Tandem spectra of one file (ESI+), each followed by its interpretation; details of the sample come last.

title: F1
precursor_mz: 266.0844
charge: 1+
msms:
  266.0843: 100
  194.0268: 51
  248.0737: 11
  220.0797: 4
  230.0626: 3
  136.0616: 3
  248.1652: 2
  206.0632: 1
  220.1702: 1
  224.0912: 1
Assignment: Composition C13H16NO3S+; not identified further. tR 1.1 min.
Annotated peaks: 194.0268 = C9H8NO2S+ (C4H8O lost); 230.0626 = C13H12NOS+ (2 H2O lost); 248.0737 = C13H14NO2S+ (H2O lost); 266.0843 = C13H16NO3S+ (precursor)

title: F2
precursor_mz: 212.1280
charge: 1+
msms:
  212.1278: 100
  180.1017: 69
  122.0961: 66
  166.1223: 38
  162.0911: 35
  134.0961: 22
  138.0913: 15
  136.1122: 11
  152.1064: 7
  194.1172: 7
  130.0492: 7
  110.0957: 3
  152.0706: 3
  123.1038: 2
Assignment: C11H18NO3+; most likely C11H17NO3 as [M+H]+. No structure assigned. tR 1.2 min.
Annotated peaks: 110.0957 = C7H12N+ (C4H6O3 lost); 122.0961 = C8H12N+ (C3H6O3 lost); 130.0492 = C5H8NO3+ (C6H10 lost); 134.0961 = C9H12N+ (C2H6O3 lost); 136.1122 = C9H14N+ (C2H4O3 lost); 138.0913 = C8H12NO+ (C3H6O2 lost); 152.1064 = C9H14NO+ (C2H4O2 lost); 162.0911 = C10H12NO+ (CH6O2 lost); 166.1223 = C10H16NO+ (CH2O2 lost); 180.1017 = C10H14NO2+ (CH4O lost); 194.1172 = C11H16NO2+ (H2O lost); 212.1278 = C11H18NO3+ (precursor)

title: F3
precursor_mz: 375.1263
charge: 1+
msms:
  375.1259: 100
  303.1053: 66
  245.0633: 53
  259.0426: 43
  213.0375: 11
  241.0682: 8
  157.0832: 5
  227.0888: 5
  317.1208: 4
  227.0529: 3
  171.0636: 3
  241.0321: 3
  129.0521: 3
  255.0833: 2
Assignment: C14H24NaO10+; most likely C14H24O10 as [M+Na]+. No structure assigned. Likely class: Carboxylic acids and derivatives. tR 5.2 min.
Annotated peaks: 157.0832 = C6H14NaO3+; 213.0375 = C7H10NaO6+ (C7H14O4 lost); 227.0529 = C8H12NaO6+ (C6H12O4 lost); 227.0888 = C9H16NaO5+ (C5H8O5 lost); 241.0321 = C8H10NaO7+ (C6H14O3 lost); 241.0682 = C9H14NaO6+ (C5H10O4 lost); 245.0633 = C8H14NaO7+ (C6H10O3 lost); 259.0426 = C8H12NaO8+ (C6H12O2 lost); 303.1053 = C11H20NaO8+ (C3H4O2 lost); 317.1208 = C12H22NaO8+ (C2H2O2 lost); 375.1259 = C14H24NaO10+ (precursor)

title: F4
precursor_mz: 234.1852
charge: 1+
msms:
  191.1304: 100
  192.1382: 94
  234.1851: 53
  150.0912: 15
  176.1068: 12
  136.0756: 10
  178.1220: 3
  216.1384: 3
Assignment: C15H24NO+; most likely C15H23NO as [M+H]+. No structure assigned. tR 5.2 min.
Annotated peaks: 136.0756 = C8H10NO+ (C7H14 lost); 150.0912 = C9H12NO+ (C6H12 lost); 176.1068 = C11H14NO+ (C4H10 lost); 191.1304 = C12H17NO+•; 192.1382 = C12H18NO+ (C3H6 lost); 234.1851 = C15H24NO+ (precursor)

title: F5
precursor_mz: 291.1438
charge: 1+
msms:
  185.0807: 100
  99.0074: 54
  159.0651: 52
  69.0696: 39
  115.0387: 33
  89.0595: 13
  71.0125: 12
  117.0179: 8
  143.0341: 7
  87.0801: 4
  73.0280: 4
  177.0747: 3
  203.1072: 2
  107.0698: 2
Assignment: C13H23O7+; most likely C13H22O7 as [M+H]+. No structure assigned. tR 5.3 min.
Ranked candidates for C13H22O7 [M+H]+: 15-ethyl-1,4,7,10,13-pentaoxacyclohexadecane-14,16-dione, CCC1C(=O)OCCOCCOCCOCCOC1=O: 0.23; something else: 0.77
Annotated peaks: 69.0696 = C5H9+; 71.0125 = C3H3O2+; 87.0801 = C5H11O+; 89.0595 = C4H9O2+; 99.0074 = C4H3O3+ (C9H20O4 lost); 115.0387 = C5H7O3+ (C8H16O4 lost); 117.0179 = C4H5O4+ (C9H18O3 lost); 143.0341 = C6H7O4+ (C7H16O3 lost); 159.0651 = C7H11O4+ (C6H12O3 lost); 185.0807 = C9H13O4+ (C4H10O3 lost)

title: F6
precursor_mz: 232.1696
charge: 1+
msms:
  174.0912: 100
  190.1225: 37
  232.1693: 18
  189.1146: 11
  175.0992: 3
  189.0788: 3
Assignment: C15H22NO+; most likely C15H21NO as [M+H]+. No structure assigned. tR 5.6 min.
Annotated peaks: 174.0912 = C11H12NO+ (C4H10 lost); 189.1146 = C12H15NO+•; 190.1225 = C12H16NO+ (C3H6 lost); 232.1693 = C15H22NO+ (precursor)

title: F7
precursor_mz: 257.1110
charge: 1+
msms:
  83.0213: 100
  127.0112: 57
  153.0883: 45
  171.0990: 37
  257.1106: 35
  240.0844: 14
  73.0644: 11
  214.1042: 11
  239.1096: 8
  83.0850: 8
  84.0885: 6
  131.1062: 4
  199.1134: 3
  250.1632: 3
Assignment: C9H18N2NaO5+; most likely C9H18N2O5 as [M+Na]+. No structure assigned. tR 5.6 min.
Annotated peaks: 73.0644 = C4H9O+ (C5H9N2NaO4 lost); 83.0850 = C6H11+ (C3H7N2NaO5 lost); 127.0112 = C2H4N2NaO3+ (C7H14O2 lost); 153.0883 = C7H14NaO2+ (C2H4N2O3 lost); 171.0990 = C7H16NaO3+ (C2H2N2O2 lost); 214.1042 = C8H17NNaO4+ (HNCO lost); 240.0844 = C9H15NNaO5+ (NH3 lost); 257.1106 = C9H18N2NaO5+ (precursor)

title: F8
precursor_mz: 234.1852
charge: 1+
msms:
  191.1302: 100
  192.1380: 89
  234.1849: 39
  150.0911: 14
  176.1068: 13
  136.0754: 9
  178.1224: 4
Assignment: C15H24NO+; most likely C15H23NO as [M+H]+. No structure assigned. tR 5.6 min.
Annotated peaks: 136.0754 = C8H10NO+ (C7H14 lost); 150.0911 = C9H12NO+ (C6H12 lost); 176.1068 = C11H14NO+ (C4H10 lost); 191.1302 = C12H17NO+•; 192.1380 = C12H18NO+ (C3H6 lost); 234.1849 = C15H24NO+ (precursor)

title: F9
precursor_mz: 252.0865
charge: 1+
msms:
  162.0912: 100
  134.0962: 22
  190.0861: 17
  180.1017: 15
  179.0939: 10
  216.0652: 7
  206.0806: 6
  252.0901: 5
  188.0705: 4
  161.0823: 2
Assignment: C12H14NO5+; most likely C12H13NO5 as [M+H]+. No structure assigned. tR 5.8 min.
Annotated peaks: 134.0962 = C9H12N+ (C3H2O5 lost); 162.0912 = C10H12NO+ (C2H2O4 lost); 180.1017 = C10H14NO2+ (C2O3 lost); 190.0861 = C11H12NO2+ (CH2O3 lost); 206.0806 = C11H12NO3+ (CH2O2 lost); 216.0652 = C12H10NO3+ (2 H2O lost)

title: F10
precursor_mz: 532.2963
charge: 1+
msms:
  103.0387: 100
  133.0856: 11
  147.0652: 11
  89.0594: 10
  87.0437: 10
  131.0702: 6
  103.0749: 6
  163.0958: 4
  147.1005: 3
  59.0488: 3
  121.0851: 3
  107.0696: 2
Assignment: C22H46NO13+; most likely C22H42O13 as [M+NH4]+. No structure assigned. Likely class: Carboxylic acids and derivatives. tR 6.4 min.
Ranked candidates for C22H42O13 [M+NH4]+: COC(=O)CCOCCOCCOCCOCCOCCOCCOCCOCCOCC(=O)O: 0.21; O=CCOCCOCCOCCOCCOCCOCCOCCOCCOCCOCC(=O)O: 0.18; COC(=O)COCCOCCOCCOCCOCCOCCOCCOCCOCC(=O)OC: 0.06; CC(=O)OCCOCCOCCOCCOCCOCCOCCOCCOCCOCC(=O)O: 0.06; something else: 0.49
Annotated peaks: 87.0437 = C4H7O2+; 89.0594 = C4H9O2+; 103.0387 = C4H7O3+; 103.0749 = C5H11O2+; 131.0702 = C6H11O3+; 133.0856 = C6H13O3+; 147.0652 = C6H11O4+

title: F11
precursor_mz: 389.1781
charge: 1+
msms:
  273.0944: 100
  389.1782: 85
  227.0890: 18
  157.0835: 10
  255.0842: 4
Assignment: C16H30NaO9+; most likely C16H30O9 as [M+Na]+. No structure assigned. Likely class: Hydroxy acids and derivatives. tR 6.9 min.
Ranked candidates for C16H30O9 [M+Na]+: CCOCCOCCOC(=O)CC(O)C(=O)OCCOCCOCC (in silico): 0.14; CCOCCOCCOC(=O)COCC(=O)OCCOCCOCC: 0.04; something else: 0.82
Annotated peaks: 157.0835 = C6H14NaO3+; 227.0890 = C9H16NaO5+ (C7H14O4 lost); 255.0842 = C10H16NaO6+ (C6H14O3 lost); 273.0944 = C10H18NaO7+ (C6H12O2 lost); 389.1782 = C16H30NaO9+ (precursor)

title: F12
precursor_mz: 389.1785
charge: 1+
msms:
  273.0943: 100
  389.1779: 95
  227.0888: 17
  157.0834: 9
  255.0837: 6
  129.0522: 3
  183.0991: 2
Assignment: C16H30NaO9+; most likely C16H30O9 as [M+Na]+. No structure assigned. tR 7.3 min.
Ranked candidates for C16H30O9 [M+Na]+: CCOCCOCCOC(=O)CC(O)C(=O)OCCOCCOCC (in silico): 0.14; CCOCCOCCOC(=O)COCC(=O)OCCOCCOCC: 0.04; something else: 0.82
Annotated peaks: 157.0834 = C6H14NaO3+; 227.0888 = C9H16NaO5+ (C7H14O4 lost); 255.0837 = C10H16NaO6+ (C6H14O3 lost); 273.0943 = C10H18NaO7+ (C6H12O2 lost); 389.1779 = C16H30NaO9+ (precursor)

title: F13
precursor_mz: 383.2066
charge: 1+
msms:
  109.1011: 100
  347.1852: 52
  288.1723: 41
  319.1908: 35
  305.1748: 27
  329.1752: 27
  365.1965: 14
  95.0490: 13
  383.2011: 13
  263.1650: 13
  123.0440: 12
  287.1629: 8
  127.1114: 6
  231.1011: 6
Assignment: Composition C20H31O7+; not identified further. tR 7.7 min.
Annotated peaks: 95.0490 = C6H7O+; 109.1011 = C8H13+; 123.0440 = C7H7O2+; 127.1114 = C8H15O+; 287.1629 = C18H23O3+ (C2H8O4 lost); 288.1723 = C18H24O3+•; 305.1748 = C18H25O4+ (C2H6O3 lost); 319.1908 = C19H27O4+ (CH2O2 + H2O lost); 329.1752 = C20H25O4+ (3 H2O lost); 347.1852 = C20H27O5+ (2 H2O lost); 365.1965 = C20H29O6+ (H2O lost)

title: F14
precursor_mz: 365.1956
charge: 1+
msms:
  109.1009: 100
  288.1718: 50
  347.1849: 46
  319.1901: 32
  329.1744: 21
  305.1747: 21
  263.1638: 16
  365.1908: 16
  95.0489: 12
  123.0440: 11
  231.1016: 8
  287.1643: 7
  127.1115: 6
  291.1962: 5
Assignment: C20H29O6+; most likely C20H28O6 as [M+H]+. No structure assigned. tR 7.8 min.
Annotated peaks: 95.0489 = C6H7O+; 109.1009 = C8H13+; 123.0440 = C7H7O2+; 127.1115 = C8H15O+; 231.1016 = C14H15O3+ (C6H14O3 lost); 263.1638 = C16H23O3+ (C4H6O3 lost); 287.1643 = C18H23O3+ (C2H6O3 lost); 288.1718 = C18H24O3+•; 291.1962 = C18H27O3+ (C2H2O3 lost); 305.1747 = C18H25O4+ (C2H4O2 lost); 319.1901 = C19H27O4+ (CH2O2 lost); 329.1744 = C20H25O4+ (2 H2O lost); 347.1849 = C20H27O5+ (H2O lost)

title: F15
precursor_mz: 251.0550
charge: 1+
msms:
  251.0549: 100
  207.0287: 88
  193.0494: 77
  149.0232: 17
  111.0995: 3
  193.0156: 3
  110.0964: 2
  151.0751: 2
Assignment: C12H11O6+; most likely C12H10O6 as [M+H]+. No structure assigned. tR 7.8 min.
Ranked candidates for C12H10O6 [M+H]+: 4,5-dimethoxy-[1,3]dioxolo[4,5-f]chromen-7-one, COc1c2c(c3ccc(=O)oc3c1OC)OCO2: 0.07; 4,5-dimethoxy-[1,3]dioxolo[4,5-h]chromen-8-one, COc1c2c(c3oc(=O)ccc3c1OC)OCO2: 0.05; something else: 0.88
Annotated peaks: 149.0232 = C8H5O3+ (C4H6O3 lost); 193.0494 = C10H9O4+ (C2H2O2 lost); 207.0287 = C10H7O5+ (C2H4O lost); 251.0549 = C12H11O6+ (precursor)

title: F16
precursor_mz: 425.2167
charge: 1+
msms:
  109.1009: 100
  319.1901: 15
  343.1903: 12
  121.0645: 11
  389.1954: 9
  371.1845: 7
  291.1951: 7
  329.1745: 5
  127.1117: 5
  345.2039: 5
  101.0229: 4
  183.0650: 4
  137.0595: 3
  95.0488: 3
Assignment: Composition C22H33O8+; not identified further. tR 8.1 min.
Annotated peaks: 101.0229 = C4H5O3+; 109.1009 = C8H13+; 121.0645 = C8H9O+; 127.1117 = C8H15O+; 183.0650 = C9H11O4+; 291.1951 = C18H27O3+ (C4H6O5 lost); 319.1901 = C19H27O4+ (C3H6O4 lost); 329.1745 = C20H25O4+ (C2H8O4 lost); 343.1903 = C21H27O4+ (CH6O4 lost); 371.1845 = C22H27O5+ (3 H2O lost); 389.1954 = C22H29O6+ (2 H2O lost)

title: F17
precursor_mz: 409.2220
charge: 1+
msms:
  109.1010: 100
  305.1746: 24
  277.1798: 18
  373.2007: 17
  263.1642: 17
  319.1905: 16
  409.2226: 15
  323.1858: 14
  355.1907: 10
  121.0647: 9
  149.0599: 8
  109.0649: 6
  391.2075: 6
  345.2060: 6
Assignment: Composition C22H33O7+; not identified further. tR 8.7 min.
Annotated peaks: 109.0649 = C7H9O+; 109.1010 = C8H13+; 121.0647 = C8H9O+; 149.0599 = C9H9O2+; 263.1642 = C16H23O3+ (C6H10O4 lost); 277.1798 = C17H25O3+ (C5H8O4 lost); 305.1746 = C18H25O4+ (C4H8O3 lost); 319.1905 = C19H27O4+ (C3H6O3 lost); 323.1858 = C18H27O5+ (C4H6O2 lost); 345.2060 = C21H29O4+ (CH2O2 + H2O lost); 355.1907 = C22H27O4+ (3 H2O lost); 373.2007 = C22H29O5+ (2 H2O lost); 409.2226 = C22H33O7+ (precursor)

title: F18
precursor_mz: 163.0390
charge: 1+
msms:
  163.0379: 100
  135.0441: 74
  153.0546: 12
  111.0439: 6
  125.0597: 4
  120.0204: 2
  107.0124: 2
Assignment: Composition C9H7O3+; not identified further. tR 8.7 min.
Annotated peaks: 135.0441 = C8H7O2+ (CO lost); 163.0379 = C9H7O3+ (precursor)

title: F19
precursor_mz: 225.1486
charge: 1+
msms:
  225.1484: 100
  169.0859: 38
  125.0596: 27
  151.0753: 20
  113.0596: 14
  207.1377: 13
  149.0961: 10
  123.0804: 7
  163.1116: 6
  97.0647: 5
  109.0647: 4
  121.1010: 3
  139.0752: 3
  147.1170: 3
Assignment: Composition C13H21O3+; not identified further. tR 8.8 min.
Annotated peaks: 97.0647 = C6H9O+ (C7H12O2 lost); 109.0647 = C7H9O+ (C6H12O2 lost); 113.0596 = C6H9O2+ (C7H12O lost); 121.1010 = C9H13+ (C4H8O3 lost); 123.0804 = C8H11O+ (C5H10O2 lost); 125.0596 = C7H9O2+ (C6H12O lost); 139.0752 = C8H11O2+ (C5H10O lost); 147.1170 = C11H15+ (C2H6O3 lost); 149.0961 = C10H13O+ (C3H8O2 lost); 151.0753 = C9H11O2+ (C4H10O lost); 163.1116 = C11H15O+ (C2H6O2 lost); 169.0859 = C9H13O3+ (C4H8 lost); 207.1377 = C13H19O2+ (H2O lost); 225.1484 = C13H21O3+ (precursor)

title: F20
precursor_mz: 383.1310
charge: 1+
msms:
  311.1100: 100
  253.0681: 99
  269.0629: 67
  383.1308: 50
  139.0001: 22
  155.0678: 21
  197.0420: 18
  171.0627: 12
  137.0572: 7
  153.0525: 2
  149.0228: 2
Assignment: C16H24NaO9+; most likely C16H24O9 as [M+Na]+. No structure assigned. tR 9.0 min.
Annotated peaks: 137.0572 = C6H10NaO2+; 139.0001 = C4H4NaO4+; 155.0678 = C6H12NaO3+; 171.0627 = C6H12NaO4+; 197.0420 = C7H10NaO5+ (C9H14O4 lost); 253.0681 = C10H14NaO6+ (C6H10O3 lost); 269.0629 = C10H14NaO7+ (C6H10O2 lost); 311.1100 = C13H20NaO7+ (C3H4O2 lost); 383.1308 = C16H24NaO9+ (precursor)

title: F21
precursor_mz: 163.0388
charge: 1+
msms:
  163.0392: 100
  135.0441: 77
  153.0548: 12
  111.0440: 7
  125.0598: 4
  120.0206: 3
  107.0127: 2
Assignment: Composition C9H7O3+; not identified further. tR 9.4 min.
Annotated peaks: 135.0441 = C8H7O2+ (CO lost); 163.0392 = C9H7O3+ (precursor)

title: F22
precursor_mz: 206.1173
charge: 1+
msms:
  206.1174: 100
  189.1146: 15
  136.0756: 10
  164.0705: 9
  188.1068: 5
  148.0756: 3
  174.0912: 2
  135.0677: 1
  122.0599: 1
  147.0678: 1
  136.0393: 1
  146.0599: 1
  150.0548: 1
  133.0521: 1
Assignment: Composition C12H16NO2+; not identified further. tR 9.6 min.
Annotated peaks: 122.0599 = C7H8NO+ (C5H8O lost); 135.0677 = C8H9NO+•; 136.0393 = C7H6NO2+ (C5H10 lost); 136.0756 = C8H10NO+ (C4H6O lost); 146.0599 = C9H8NO+ (C3H8O lost); 148.0756 = C9H10NO+ (C3H6O lost); 150.0548 = C8H8NO2+ (C4H8 lost); 164.0705 = C9H10NO2+ (C3H6 lost); 174.0912 = C11H12NO+ (CH4O lost); 188.1068 = C12H14NO+ (H2O lost); 189.1146 = C12H15NO+•; 206.1174 = C12H16NO2+ (precursor)

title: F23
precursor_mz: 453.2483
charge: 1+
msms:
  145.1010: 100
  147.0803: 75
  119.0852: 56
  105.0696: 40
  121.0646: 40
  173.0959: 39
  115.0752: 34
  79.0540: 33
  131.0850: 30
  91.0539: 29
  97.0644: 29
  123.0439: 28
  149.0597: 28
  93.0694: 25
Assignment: Composition C24H37O8+; not identified further. tR 9.7 min.
Annotated peaks: 79.0540 = C6H7+; 91.0539 = C7H7+; 93.0694 = C7H9+; 97.0644 = C6H9O+; 105.0696 = C8H9+; 115.0752 = C6H11O2+; 119.0852 = C9H11+; 121.0646 = C8H9O+; 123.0439 = C7H7O2+; 131.0850 = C10H11+; 145.1010 = C11H13+; 147.0803 = C10H11O+; 149.0597 = C9H9O2+; 173.0959 = C12H13O+

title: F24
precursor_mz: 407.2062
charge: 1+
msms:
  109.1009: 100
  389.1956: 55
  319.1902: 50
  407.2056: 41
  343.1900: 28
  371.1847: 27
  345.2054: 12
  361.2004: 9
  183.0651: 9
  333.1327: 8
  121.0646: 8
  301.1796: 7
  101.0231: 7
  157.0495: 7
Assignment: C22H31O7+; most likely C22H30O7 as [M+H]+. No structure assigned. tR 9.9 min.
Annotated peaks: 101.0231 = C4H5O3+; 109.1009 = C8H13+; 121.0646 = C8H9O+; 157.0495 = C7H9O4+; 183.0651 = C9H11O4+; 301.1796 = C19H25O3+ (C3H6O4 lost); 319.1902 = C19H27O4+ (C3H4O3 lost); 333.1327 = C18H21O6+ (C4H10O lost); 343.1900 = C21H27O4+ (CH2O2 + H2O lost); 345.2054 = C21H29O4+ (CH2O3 lost); 361.2004 = C21H29O5+ (CH2O2 lost); 371.1847 = C22H27O5+ (2 H2O lost); 389.1956 = C22H29O6+ (H2O lost); 407.2056 = C22H31O7+ (precursor)

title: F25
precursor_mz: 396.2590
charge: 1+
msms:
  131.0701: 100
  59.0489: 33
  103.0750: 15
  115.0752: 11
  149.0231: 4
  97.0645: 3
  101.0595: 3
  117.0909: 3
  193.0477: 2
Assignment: C18H38NO8+; most likely C18H34O8 as [M+NH4]+. No structure assigned. tR 10.4 min.
Annotated peaks: 59.0489 = C3H7O+; 103.0750 = C5H11O2+; 115.0752 = C6H11O2+; 131.0701 = C6H11O3+

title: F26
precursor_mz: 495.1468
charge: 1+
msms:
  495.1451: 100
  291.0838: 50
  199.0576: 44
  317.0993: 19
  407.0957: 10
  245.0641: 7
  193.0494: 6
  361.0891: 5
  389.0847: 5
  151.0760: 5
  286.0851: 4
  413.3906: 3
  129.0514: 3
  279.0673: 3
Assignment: C21H28NaO12+; most likely C21H28O12 as [M+Na]+. No structure assigned. tR 10.5 min.
Annotated peaks: 129.0514 = C4H10NaO3+; 151.0760 = C9H11O2+; 193.0494 = C10H9O4+; 199.0576 = C7H12NaO5+; 279.0673 = C8H16NaO9+; 291.0838 = C13H16NaO6+; 317.0993 = C15H18NaO6+ (C6H10O6 lost); 361.0891 = C16H18NaO8+ (C5H10O4 lost); 495.1451 = C21H28NaO12+ (precursor)

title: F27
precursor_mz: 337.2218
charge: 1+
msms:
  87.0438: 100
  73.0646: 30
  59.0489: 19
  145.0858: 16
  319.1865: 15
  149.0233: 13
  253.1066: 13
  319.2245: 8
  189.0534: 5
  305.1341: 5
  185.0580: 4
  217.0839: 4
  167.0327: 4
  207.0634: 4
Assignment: Composition C16H33O7+; not identified further. tR 10.8 min.
Annotated peaks: 59.0489 = C3H7O+; 73.0646 = C4H9O+; 87.0438 = C4H7O2+; 145.0858 = C7H13O3+ (C9H20O4 lost)

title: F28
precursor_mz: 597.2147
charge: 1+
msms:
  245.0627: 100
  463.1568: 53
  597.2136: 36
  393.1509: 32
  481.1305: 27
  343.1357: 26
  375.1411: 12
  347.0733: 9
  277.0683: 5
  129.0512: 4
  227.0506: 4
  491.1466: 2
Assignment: C26H38NaO14+; most likely C26H38O14 as [M+Na]+. No structure assigned. tR 11.0 min.
Annotated peaks: 129.0512 = C4H10NaO3+; 245.0627 = C8H14NaO7+; 277.0683 = C12H14NaO6+; 343.1357 = C14H24NaO8+; 347.0733 = C15H16NaO8+; 375.1411 = C18H24NaO7+; 393.1509 = C18H26NaO8+; 463.1568 = C21H28NaO10+ (C5H10O4 lost); 481.1305 = C20H26NaO12+ (C6H12O2 lost); 597.2136 = C26H38NaO14+ (precursor)

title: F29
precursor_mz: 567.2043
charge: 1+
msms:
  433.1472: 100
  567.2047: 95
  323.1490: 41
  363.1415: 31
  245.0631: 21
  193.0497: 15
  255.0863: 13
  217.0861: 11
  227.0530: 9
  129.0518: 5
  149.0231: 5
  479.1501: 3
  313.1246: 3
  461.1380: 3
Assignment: C25H36NaO13+; most likely C25H36O13 as [M+Na]+. No structure assigned. tR 11.3 min.
Annotated peaks: 129.0518 = C4H10NaO3+; 149.0231 = C8H5O3+; 193.0497 = C10H9O4+; 217.0861 = C13H13O3+; 227.0530 = C8H12NaO6+; 245.0631 = C8H14NaO7+; 255.0863 = C12H15O6+; 323.1490 = C17H23O6+; 363.1415 = C17H24NaO7+; 567.2047 = C25H36NaO13+ (precursor)

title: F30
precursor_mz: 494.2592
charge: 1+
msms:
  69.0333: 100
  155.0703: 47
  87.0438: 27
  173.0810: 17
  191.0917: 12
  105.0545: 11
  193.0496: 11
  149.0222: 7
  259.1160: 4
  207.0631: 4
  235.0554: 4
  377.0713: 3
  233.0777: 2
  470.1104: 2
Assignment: C22H40NO11+; most likely C22H36O11 as [M+NH4]+. No structure assigned. tR 11.6 min.
Ranked candidates for C22H36O11 [M+NH4]+: CCOC(=O)CC(C)OC(=O)CC(C)OC(=O)CC(C)OC(=O)CC(C)OC(=O)CC(C)O (in silico): 0.19; something else: 0.81
Annotated peaks: 69.0333 = C4H5O+; 87.0438 = C4H7O2+; 105.0545 = C4H9O3+; 149.0222 = C8H5O3+; 155.0703 = C8H11O3+; 173.0810 = C8H13O4+; 191.0917 = C8H15O5+; 193.0496 = C10H9O4+

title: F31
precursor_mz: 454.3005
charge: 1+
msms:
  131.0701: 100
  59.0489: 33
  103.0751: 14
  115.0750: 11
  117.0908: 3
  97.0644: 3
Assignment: Best ion formula, uncertain: C21H44NO9+. tR 12.0 min.
Annotated peaks: 59.0489 = C3H7O+; 103.0751 = C5H11O2+; 115.0750 = C6H11O2+; 131.0701 = C6H11O3+

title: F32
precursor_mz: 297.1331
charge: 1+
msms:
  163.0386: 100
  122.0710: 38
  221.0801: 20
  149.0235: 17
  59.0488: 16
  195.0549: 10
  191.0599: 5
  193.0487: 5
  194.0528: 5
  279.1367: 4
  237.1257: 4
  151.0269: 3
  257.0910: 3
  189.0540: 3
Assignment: C15H21O6+; most likely C15H20O6 as [M+H]+. No structure assigned. Likely class: Benzene and substituted derivatives. tR 12.3 min.
Annotated peaks: 59.0488 = C3H7O+; 149.0235 = C8H5O3+ (C7H16O3 lost); 163.0386 = C9H7O3+ (C6H14O3 lost); 193.0487 = C10H9O4+ (C5H12O2 lost); 221.0801 = C12H13O4+ (C3H8O2 lost)

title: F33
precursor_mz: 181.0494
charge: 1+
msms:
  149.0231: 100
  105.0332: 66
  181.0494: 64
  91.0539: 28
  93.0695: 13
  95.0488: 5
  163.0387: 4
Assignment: Composition C9H9O4+; not identified further. tR 12.3 min.
Annotated peaks: 91.0539 = C7H7+ (C2H2O4 lost); 93.0695 = C7H9+ (C2O4 lost); 95.0488 = C6H7O+ (C3H2O3 lost); 105.0332 = C7H5O+ (C2H4O3 lost); 149.0231 = C8H5O3+ (CH4O lost); 181.0494 = C9H9O4+ (precursor)

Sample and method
Source given for the study: environmental samples
Mass spectrometer: Q Exactive
Preparation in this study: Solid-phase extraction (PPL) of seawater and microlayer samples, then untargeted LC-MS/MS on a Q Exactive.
Extract: solid-phase extraction (PPL)
Setting: seaspray mesocosm
Material: filter
Study: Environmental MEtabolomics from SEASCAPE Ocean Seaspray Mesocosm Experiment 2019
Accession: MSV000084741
